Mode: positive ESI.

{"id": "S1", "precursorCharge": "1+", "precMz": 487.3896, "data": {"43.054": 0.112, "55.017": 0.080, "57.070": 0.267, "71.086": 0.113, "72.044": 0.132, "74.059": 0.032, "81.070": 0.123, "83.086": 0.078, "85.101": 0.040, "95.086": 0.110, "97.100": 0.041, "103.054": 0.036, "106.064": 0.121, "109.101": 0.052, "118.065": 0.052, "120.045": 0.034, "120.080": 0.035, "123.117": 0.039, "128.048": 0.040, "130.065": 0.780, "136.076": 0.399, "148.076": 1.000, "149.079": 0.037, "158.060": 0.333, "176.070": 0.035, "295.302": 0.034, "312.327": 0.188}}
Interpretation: Likely formula C30H50N2O3 ([M+H]+, ion C30H51N2O3+). Estimated probability 0.94. RT = 6.3 min.
Annotated peaks: 43.054 = C3H7+; 55.017 = C3H3O+; 57.070 = C4H9+; 71.086 = C5H11+; 72.044 = C3H6NO+; 81.070 = C6H9+; 83.086 = C6H11+; 95.086 = C7H11+; 97.100 = C7H13+; 106.064 = C7H8N+; 109.101 = C8H13+; 118.065 = C8H8N+; 130.065 = C9H8N+; 136.076 = C8H10NO+; 148.076 = C9H10NO+; 158.060 = C10H8NO+; 312.327 = C20H42NO+
Ranked candidates for C30H50N2O3 [M+H]+: 15% CCCCCCCCCCCCCCCCCCCC(=O)NCCC(=O)c1ccccc1NC=O (in silico); 85% other

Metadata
Source: Thapsia garganica
Preparation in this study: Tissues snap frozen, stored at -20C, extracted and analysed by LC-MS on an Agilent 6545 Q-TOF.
Project: Thapsia Chemical Defense
Keywords: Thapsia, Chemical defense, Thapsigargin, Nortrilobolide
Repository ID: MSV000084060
